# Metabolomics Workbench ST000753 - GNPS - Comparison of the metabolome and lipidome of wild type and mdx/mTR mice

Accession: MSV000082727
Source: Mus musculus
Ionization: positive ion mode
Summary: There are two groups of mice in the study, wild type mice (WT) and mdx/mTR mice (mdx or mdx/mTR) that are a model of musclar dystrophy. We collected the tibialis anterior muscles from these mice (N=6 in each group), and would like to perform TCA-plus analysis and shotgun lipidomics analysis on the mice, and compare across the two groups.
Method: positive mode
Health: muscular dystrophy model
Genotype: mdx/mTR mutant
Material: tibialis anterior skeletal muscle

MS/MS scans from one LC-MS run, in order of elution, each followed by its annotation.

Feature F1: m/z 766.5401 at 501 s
766.5454   999 = precursor | 749.6945   18 | 749.6282   16 | 749.5051   37 | 651.5358   163 = C39H74NO4P+• | 625.5192   154 = C41H69O4+ |
581.5566   25 = C40H71NO+• | 577.5126   128 | 493.3915   185 | 467.3731   143 = C28H51O5+ | 387.2890   120 = C25H39O3+ | 310.3114   14 = C20H40NO+ |
282.2795   142 = C18H36NO+ | 102.1282   16 = C6H16N+
Call: Precursor ion composition C43H77NO8P+; no structure assigned.

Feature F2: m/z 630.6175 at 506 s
630.6196   999 = precursor | 612.6089   173 = C42H78NO+ (loss of H2O) | 600.6096   46 = C41H78NO+ (loss of CH2O) | 282.2796   105 = C18H36NO+ | 264.2685   472 = C18H34N+ | 252.2682   65 = C17H34N+
Call: The ion is C42H80NO2+. Estimated probability 1.00.

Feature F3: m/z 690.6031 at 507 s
690.6028   999 = precursor | 673.5797   442 = C43H77O5+ (loss of NH3) | 672.6645   47 | 672.6379   94 | 655.5677   305 = C43H75O4+ (loss of H2O + NH3) | 630.6125   51 |
612.5971   37 | 575.5027   57 = C37H67O4+ | 389.3044   213 = C25H41O3+ | 369.3454   31 | 341.3080   248 = C24H39N+• | 315.2670   85 = C22H35O+ |
297.2625   38 | 264.2612   33
Call: The ion is C43H80NO5+. Estimated probability 1.00.

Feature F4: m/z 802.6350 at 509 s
661.6179   782 = C43H81O4+ | 185.0750   61 | 184.0732   999 = C5H15NO4P+
Call: The ion is C45H89NO8P+. Estimated probability 0.99.

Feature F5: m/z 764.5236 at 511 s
747.5013   50 = C43H72O8P+ (loss of NH3) | 746.5145   109 = C43H73NO7P+ (loss of H2O) | 663.4619   61 | 623.5063   527 = C41H67O4+ | 579.5344   237 = C37H71O4+ | 385.2760   650 = C25H37O3+ |
282.2785   999 = C18H36NO+ | 184.0741   59 = C5H15NO4P+ | 102.1278   288 = C6H16N+
Call: The ion is C43H75NO8P+. Estimated probability 0.93.

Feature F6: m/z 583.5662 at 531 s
583.5686   330 = precursor | 566.5803   59 | 566.5487   130 | 565.5561   999 = C37H73O3+ (loss of H2O) | 313.2721   699 = C19H37O3+ | 219.1693   49
Call: The ion is C37H75O4+. Estimated probability 1.00.

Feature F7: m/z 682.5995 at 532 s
682.5989   999 = precursor | 665.4581   153 | 664.6609   38 | 609.4005   34 | 577.5200   458 = C37H69O4+ | 553.3363   19 |
411.3499   18 | 409.3316   415 = C25H45O4+ | 383.3138   289 = C23H43O4+ | 381.2993   17 | 265.2520   14
Call: Ion C41H80NO6+, likely [M+NH4]+ of C41H76O6; structure open. Class: Glycerolipids. Estimated probability 0.99.

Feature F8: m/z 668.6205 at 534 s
668.6188   481 = precursor | 651.6207   34 | 633.5796   999 = C41H77O4+ (loss of H2O + NH3) | 369.3346   144 = C23H45O3+ | 367.3202   52 = C23H43O3+ | 341.3063   43 = C21H41O3+ |
339.2903   166 = C21H39O3+
Call: Ion C41H82NO5+, likely [M+NH4]+ of C41H78O5; structure open. Class: Glycerolipids. Estimated probability 0.99.

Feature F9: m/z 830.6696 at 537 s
772.6100   41 | 771.4870   122 | 689.6451   999 = C45H85O4+ | 647.4938   64 | 184.0732   451 = C5H15NO4P+
Call: The ion is C47H93NO8P+. Class: Glycerophospholipids. Estimated probability 1.00.

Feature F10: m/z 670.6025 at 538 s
670.6005   999 = precursor | 565.5177   58 = C36H69O4+ | 551.5079   324 = C38H65NO+• | 397.3328   491 = C24H45O4+ | 383.3196   37 | 369.2979   26 = C22H41O4+
Call: The ion is C40H80NO6+. Class: Glycerolipids. Estimated probability 0.98.

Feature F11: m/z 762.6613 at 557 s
762.6536   999 = precursor | 745.6357   32 = C47H85O6+ (loss of NH3) | 680.6203   51 = C42H82NO5+ (loss of C5H6O) | 601.5204   62 = C39H69O4+ | 575.5033   132 = C37H67O4+ | 573.4890   48 = C37H65O4+ |
547.4736   35 = C35H63O4+ | 521.4570   27 = C33H61O4+ | 517.4257   24 = C33H57O4+ | 491.4100   85 = C31H55O4+ | 489.3937   75 = C31H53O4+ | 465.3950   137 = C29H53O4+ |
463.3784   80 = C29H51O4+ | 184.0726   83 = C9H12O4+•
Call: Level 4: C47H88NO6+.

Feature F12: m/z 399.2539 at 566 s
399.2536   999 = precursor | 381.2446   154 = C25H33O3+ (loss of H2O) | 367.2270   83 = C24H31O3+ (loss of CH4O) | 353.2502   47 = C24H33O2+ (loss of CH2O2) | 349.2212   41 | 299.1685   20 |
251.1296   19 = C14H19O4+ | 237.1104   42 | 231.1054   22 | 221.1180   20 = C13H17O3+ | 215.1788   23 = C16H23+ | 211.1000   25 |
197.0803   330 = C10H13O4+ | 189.1623   26
Call: The ion is C25H35O4+. Estimated probability 0.98.
Chance of each structure for C25H34O4 [M+H]+: 0.47 COC1=C(OC)C(=O)C(CCCCCCCCCCc2ccccc2)=C(C)C1=O | 0.53 none of these

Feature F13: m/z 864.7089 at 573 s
847.7368   525 | 806.5683   942 | 623.5032   356 = C41H67O4+ | 593.5137   111 = C37H69O5+ | 591.4984   999 = C37H67O5+ | 577.5173   505 = C37H69O4+ |
575.5020   88 = C37H67O4+ | 573.4872   105 = C37H65O4+ | 565.4833   360 = C35H65O5+ | 551.5028   149 = C35H67O4+ | 549.4902   297 = C35H65O4+ | 519.4397   521 = C33H59O4+ |
313.2739   122 = C19H37O3+ | 184.0731   95
Call: Ion C55H94NO6+, likely [M+NH4]+ of C55H90O6; structure open. Class: Glycerolipids. Estimated probability 0.93.

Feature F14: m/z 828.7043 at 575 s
828.7079   999 = precursor | 811.6833   54 = C52H91O6+ (loss of NH3) | 769.4805   173 | 645.4874   150 | 623.5124   13 | 599.5048   21 = C39H67O4+ |
573.4886   99 = C37H65O4+ | 571.4780   18 | 557.4524   31 | 555.4478   20 | 533.4586   45 = C34H61O4+ | 531.4441   31 = C34H59O4+ |
335.2634   9 | 211.0966   39 = C11H15O4+
Call: triacylglycerol; TG 49:5; C52H90O6; [M+NH4]+. Sum composition; the individual chains are not resolved.

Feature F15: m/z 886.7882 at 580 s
869.7288   777 | 851.7027   99 | 828.5466   561 | 804.5599   156 | 603.5374   121 = C39H71O4+ | 601.5190   661 = C39H69O4+ |
575.5048   999 = C37H67O4+ | 573.4820   143 | 184.0732   361 = C9H12O4+• | 88.1121   935 = C5H14N+ | 59.0616   150
Call: Precursor ion composition C56H104NO6+; no structure assigned.

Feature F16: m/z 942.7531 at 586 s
942.7562   999 = precursor | 925.7297   49 = C61H97O6+ (loss of NH3) | 671.5063   14 = C45H67O4+ | 649.5150   7 | 647.5090   5 | 643.4718   12 = C43H63O4+ |
623.5038   114 = C41H67O4+ | 621.4872   71 = C41H65O4+ | 597.4876   101 = C39H65O4+ | 595.4777   6 | 339.2903   13 = C21H39O3+ | 311.2572   15 = C19H35O3+ |
267.2114   7 = C20H27+ | 201.1640   6 = C15H21+
Call: Level 3: TG 58:11 | C61H96O6 | [M+NH4]+.

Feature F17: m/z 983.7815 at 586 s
983.7798   999 = precursor | 925.7476   9 | 925.7070   16 = C59H93N2O6+ (loss of C4H10) | 925.6885   8 | 923.6793   15 | 923.5703   13 |
901.7416   9 | 901.7014   15 = C57H93N2O6+ (loss of C6H10) | 898.6888   92 = C58H92NO6+ (loss of C5H11N) | 797.6650   23 = C51H89O6+ | 505.0998   10 | 430.0882   14 |
283.0560   10 | 59.0613   26 = C2H7N2+
Call: The ion is C63H103N2O6+. This ion alone may not settle the call. Estimated probability 0.94.

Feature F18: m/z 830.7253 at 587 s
830.7238   999 = precursor | 813.6902   80 | 575.5035   241 = C37H67O4+ | 573.4873   61 = C37H65O4+ | 571.4704   45 = C37H63O4+ | 559.4724   91 = C36H63O4+ |
557.4526   86 | 547.4727   18 = C35H63O4+ | 545.4540   21 = C35H61O4+ | 535.4670   57 | 533.4545   136 = C34H61O4+ | 531.4403   19 = C34H59O4+ |
337.2733   21 = C21H37O3+ | 313.2738   20 = C19H37O3+
Call: The ion is C52H96NO6+. Estimated probability 0.99.

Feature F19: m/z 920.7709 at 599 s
920.7728   999 = precursor | 903.7479   250 = C59H99O6+ (loss of NH3) | 649.5211   46 = C43H69O4+ | 647.5052   45 = C43H67O4+ | 625.5216   40 = C41H69O4+ | 623.5063   223 = C41H67O4+ |
621.4907   169 = C41H65O4+ | 601.5211   422 = C39H69O4+ | 599.5063   236 | 575.5060   166 = C37H67O4+ | 573.4899   61 = C37H65O4+ | 339.2911   37 = C21H39O3+ |
337.2754   46 = C21H37O3+ | 285.2227   33 = C20H29O+
Call: The ion is C59H102NO6+. Estimated probability 1.00.

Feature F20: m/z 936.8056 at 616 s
936.8016   999 = precursor | 919.7734   99 = C60H103O6+ (loss of NH3) | 854.7225   69 = C54H96NO6+ (loss of C6H10) | 651.5403   17 = C39H73NO6+• | 649.5167   18 = C43H69O4+ | 639.5350   26 = C42H71O4+ |
637.5187   121 = C42H69O4+ | 635.5026   10 = C42H67O4+ | 615.5312   22 = C40H71O4+ | 603.5353   125 = C39H71O4+ | 591.5341   13 = C38H71O4+ | 589.5199   37 = C38H69O4+ |
339.2886   15 = C21H39O3+ | 299.2375   10 = C21H31O+
Call: The ion is C60H106NO6+. Estimated probability 0.99.

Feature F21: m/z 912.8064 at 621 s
912.8027   999 = precursor | 895.7758   136 = C58H103O6+ (loss of NH3) | 625.5214   18 = C41H69O4+ | 617.5474   23 = C40H73O4+ | 615.5320   204 = C40H71O4+ | 613.5174   93 = C40H69O4+ |
612.8876   27 | 611.8844   33 | 610.8709   54 | 609.8624   69 | 608.8559   69 | 601.5194   44 = C39H69O4+ |
599.5020   105 = C39H67O4+ | 589.5206   26 = C38H69O4+
Call: Lipid: TG 55:5 (C58H102O6, [M+NH4]+).

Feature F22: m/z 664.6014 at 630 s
664.5975   293 = precursor | 647.6697   52 | 608.3943   168 | 552.3425   42 | 552.3283   65 | 496.2672   81 |
440.2020   31 | 369.3523   999 = C27H45+ | 367.3325   32
Call: CE 18:3, C45H74O2, [M+NH4]+; cholesteryl ester by its class-specific fragments.

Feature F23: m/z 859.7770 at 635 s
859.7742   999 = precursor | 842.8018   15 | 842.7619   22 | 841.7810   32 | 841.7468   14 | 605.5523   19 = C39H73O4+ |
603.5363   196 = C39H71O4+ | 579.5229   19 | 577.5171   376 = C37H69O4+ | 575.5019   32 = C37H67O4+ | 562.5323   17 | 561.5292   15 |
313.2747   15 = C19H37O3+ | 265.2510   16
Call: Ion C55H103O6+, likely [M+H]+ of C55H102O6; structure open. Class: Glycerolipids. Estimated probability 0.94.

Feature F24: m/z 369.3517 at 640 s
369.3524   999 = precursor | 287.2734   66 = C21H35+ (loss of C6H10) | 259.2428   77 = C19H31+ | 257.2268   64 = C19H29+ | 243.2113   91 = C18H27+ | 215.1795   85 = C16H23+ |
189.1636   65 = C14H21+ | 175.1483   109 = C13H19+ | 161.1324   220 = C12H17+ | 149.1324   82 = C11H17+ | 147.1168   205 = C11H15+ | 135.1167   124 = C10H15+ |
133.1012   63 = C10H13+ | 109.1018   66 = C8H13+
Call: The ion is C27H45+. Estimated probability 1.00.

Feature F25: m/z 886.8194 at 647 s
869.7953   459 = C57H105O5+ (loss of NH3) | 629.5403   44 | 613.5555   166 = C41H73O3+ | 601.5229   100 = C39H69O4+ | 599.5045   142 | 591.5725   180 = C39H75O3+ |
589.5549   999 = C39H73O3+ | 587.5389   284 = C39H71O3+ | 579.5353   34 | 563.5405   146 = C37H71O3+ | 537.5245   34
Call: Best ion formula, uncertain: C57H108NO5+.

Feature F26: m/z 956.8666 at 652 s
956.8610   999 = precursor | 939.8282   93 | 874.7770   18 | 871.7709   288 = C56H103O6+ (loss of C5H11N) | 685.6132   18 = C45H81O4+ | 683.5957   23 = C45H79O4+ |
659.5953   157 = C43H79O4+ | 657.5804   108 = C43H77O4+ | 655.5647   37 = C43H75O4+ | 633.5786   22 = C41H77O4+ | 631.5640   24 = C41H75O4+ | 629.5474   76 = C41H73O4+ |
601.5176   80 = C39H69O4+ | 599.5010   44 = C39H67O4+
Call: The ion is C61H114NO6+. Estimated probability 1.00.

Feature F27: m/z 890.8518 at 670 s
890.8540   954 = precursor | 873.8290   138 = C57H109O5+ (loss of NH3) | 619.6033   34 | 617.5867   258 = C41H77O3+ | 603.5317   163 | 593.5868   999 = C39H77O3+ |
591.5699   345 = C39H75O3+ | 589.5528   360 = C39H73O3+ | 575.5034   69
Call: Best ion formula, uncertain: C57H112NO5+.

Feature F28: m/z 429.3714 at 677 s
429.3731   999 = precursor | 411.3600   13 = C29H47O+ (loss of H2O) | 401.3443   11 = C27H45O2+ (loss of C2H4) | 383.3256   9 | 371.1608   36 | 359.3073   9 |
219.1350   15 | 215.1456   9 | 205.1230   25 = C13H17O2+ | 191.1066   19 = C12H15O2+ | 177.0888   19 | 165.0908   158 = C10H13O2+ |
163.1112   31 = C11H15O+ | 149.0983   16
Call: The ion is C29H49O2+. Class: Prenol lipids. Estimated probability 0.98.
Chance of each structure for C29H48O2 [M+H]+: 0.26 Cc1c(C)c2c(c(C)c1O)CCC(C)(C=CCC(C)CCCC(C)CCCC(C)C)O2 | 0.74 none of these

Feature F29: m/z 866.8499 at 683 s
849.8284   125 = C55H109O5+ (loss of NH3) | 808.5927   32 | 593.5874   999 = C39H77O3+ | 579.5346   613 | 565.5547   418 = C37H73O3+ | 551.5001   47
Call: Best ion formula, uncertain: C55H112NO5+.

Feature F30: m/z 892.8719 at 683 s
892.8686   999 = precursor | 875.8438   211 = C57H111O5+ (loss of NH3) | 621.6156   32 | 619.5994   573 = C41H79O3+ | 605.5478   127 | 593.5856   998 = C39H77O3+ |
591.5699   376 = C39H75O3+ | 577.5165   92 | 565.5549   125 = C37H73O3+
Call: Best ion formula, uncertain: C57H114NO5+.

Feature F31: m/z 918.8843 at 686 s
918.8853   999 = precursor | 901.8610   133 = C59H113O5+ (loss of NH3) | 647.6349   28 = C43H83O3+ | 645.6182   172 = C43H81O3+ | 631.5641   26 | 621.6169   681 = C41H81O3+ |
619.6025   323 = C41H79O3+ | 617.5872   254 = C41H77O3+ | 603.5363   113 | 591.5721   59 = C39H75O3+ | 589.5583   25 | 575.5045   28
Call: Best ion formula, uncertain: C59H116NO5+.

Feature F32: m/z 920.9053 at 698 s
920.9023   999 = precursor | 903.8757   168 = C59H115O5+ (loss of NH3) | 647.6332   651 = C43H83O3+ | 633.5806   60 | 621.6188   460 = C41H81O3+ | 619.6013   457 = C41H79O3+ |
605.5522   91 | 593.5883   327 = C39H77O3+ | 591.5730   42 = C39H75O3+ | 579.5325   20 | 577.5211   29 | 565.5542   22 |
551.5026   20
Call: Best ion formula, uncertain: C59H118NO5+.

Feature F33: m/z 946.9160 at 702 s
946.9174   999 = precursor | 929.9573   51 | 929.8936   112 = C61H117O5+ (loss of NH3) | 911.9543   17 | 675.6687   32 = C45H87O3+ | 673.6514   233 = C45H85O3+ |
649.6500   267 = C43H85O3+ | 647.6346   493 = C43H83O3+ | 645.6185   127 = C43H81O3+ | 619.6028   154 = C41H79O3+ | 617.5826   17 | 605.5576   24 |
603.5338   41 | 577.5178   24 = C37H69O4+
Call: Ion C61H120NO5+, likely [M+NH4]+ of C61H116O5; structure open. Estimated probability 0.97.
